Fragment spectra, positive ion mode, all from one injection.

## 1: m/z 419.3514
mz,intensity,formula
108.057,49,
121.065,68,C8H9O+
135.081,69,C9H11O+
136.051,95,
137.059,999,C8H9O2+
138.066,187,C8H10O2+•
163.076,112,C10H11O2+
177.092,609,C11H13O2+
178.094,117,
191.107,272,C12H15O2+
400.333,187,C27H44O2+•
401.337,122,
417.333,43,
419.349,159,C27H47O3+ (precursor)
Interpretation: The ion is C27H47O3+. Retention 6.5 min.

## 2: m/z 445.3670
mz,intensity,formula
81.069,56,C6H9+
83.084,80,C6H11+
111.115,42,
121.064,57,C8H9O+
137.096,62,C9H13O+
149.096,80,C10H13O+
163.113,40,
164.084,78,
165.091,999,C10H13O2+
166.094,78,
177.091,102,C11H13O2+
191.107,65,C12H15O2+
205.123,181,C13H17O2+
217.124,51,
219.141,62,
231.141,54,
331.262,40,C22H35O2+
345.278,73,C23H37O2+
427.358,702,C29H47O2+
428.364,828,C29H48O2+•
429.369,181,
Interpretation: The ion is C29H49O3+. Retention 7.0 min.

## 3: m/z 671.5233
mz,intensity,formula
79.056,71,
99.081,82,C6H11O+
119.086,82,C9H11+
133.100,82,C10H13+
135.117,158,C10H15+
137.132,73,C10H17+
141.128,175,C9H17O+
145.104,109,
147.117,117,C11H15+
157.100,110,C12H13+
159.118,86,
161.132,101,C12H17+
199.148,85,C15H19+
213.166,72,
215.179,113,C16H23+
245.157,77,
279.231,120,C18H31O2+
283.262,214,C18H35O2+
297.243,116,C18H33O3+
298.251,75,
299.259,307,C18H35O3+
309.258,255,C23H33+
310.261,77,
337.250,199,C24H33O+
355.265,999,C24H35O2+
356.268,298,
357.279,143,C24H37O2+
373.276,194,C24H37O3+
Interpretation: Ion C42H71O6+, likely [M+H]+ of C42H70O6; structure open. Likely class: Steroids and steroid derivatives. Retention 7.5 min.

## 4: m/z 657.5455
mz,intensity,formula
81.069,59,C6H9+
121.101,53,C9H13+
135.117,43,C10H15+
147.119,50,
161.136,56,
163.148,46,C12H19+
201.166,52,
215.180,69,C16H23+
247.172,47,
265.254,66,
283.262,204,C18H35O2+
284.269,41,
357.279,999,C24H37O2+
358.282,323,
Interpretation: Ion C42H73O5+, likely [M+H]+ of C42H72O5; structure open. Likely class: Steroids and steroid derivatives. Retention 7.5 min.
Possible structures for C42H72O5 [M+H]+ (probability): CCCCCCCCC=CCCCCCCCC(=O)OC1CCC2(C)C(CCC3C2CC(O)C2(C)C(C(C)CCC(=O)O)CCC32)C1 (0.30) | CCCCCCCCC=CCCCCCCCC(=O)OC1CCC2(C)C(C1)CC(O)C1C2CCC2(C)C(C(C)CCC(=O)O)CCC12 (in silico) (0.07) | something else (0.63)

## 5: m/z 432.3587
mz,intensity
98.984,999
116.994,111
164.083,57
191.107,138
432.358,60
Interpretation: Unassigned. Retention 7.6 min.

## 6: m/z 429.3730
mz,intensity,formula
81.068,38,
83.085,54,C6H11+
93.074,42,
108.087,35,
117.064,47,
121.101,62,C9H13+
123.119,119,
135.079,138,
137.060,46,C8H9O2+
147.078,36,
147.123,41,
151.075,189,C9H11O2+
152.082,117,C9H12O2+•
163.110,79,
163.147,52,C12H19+
164.083,214,C10H12O2+•
165.069,38,
165.090,133,C10H13O2+
176.074,43,
183.116,39,C14H15+
189.094,40,
191.107,479,C12H15O2+
311.292,69,C20H39O2+
347.254,42,
393.353,46,C29H45+
427.314,36,
427.367,57,
429.372,999,
Interpretation: The ion is C29H49O2+. Retention 7.6 min.

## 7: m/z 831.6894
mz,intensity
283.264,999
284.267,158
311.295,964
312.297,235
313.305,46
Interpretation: No confident match or formula. Retention 7.8 min.

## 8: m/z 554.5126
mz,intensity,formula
81.070,292,C6H9+
83.085,358,C6H11+
93.069,284,C7H9+
95.086,288,C7H11+
107.085,147,C8H11+
109.103,264,
115.055,203,C9H7+
117.073,191,
121.100,169,C9H13+
133.101,193,C10H13+
135.118,165,
142.077,149,C11H10+•
175.148,187,C13H19+
250.253,322,C17H32N+
251.258,179,
255.174,175,
268.272,147,
269.266,169,
271.206,187,C19H27O+
336.251,145,
472.360,286,
473.372,147,
518.494,220,C34H64NO2+
536.506,999,C34H66NO3+
537.510,515,
551.413,234,
552.426,316,
554.516,524,C34H68NO4+ (precursor)
Interpretation: Best ion formula, uncertain: C34H68NO4+. Retention 7.9 min.

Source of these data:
Species: Homo sapiens
MS platform: maXis
Method: RP C18 LC-MS/MS positive, maXis qTOF
Material: feces (swab extract)
Extract: 90% ethanol
Project: AMG 500 antibiotics 09222016
MassIVE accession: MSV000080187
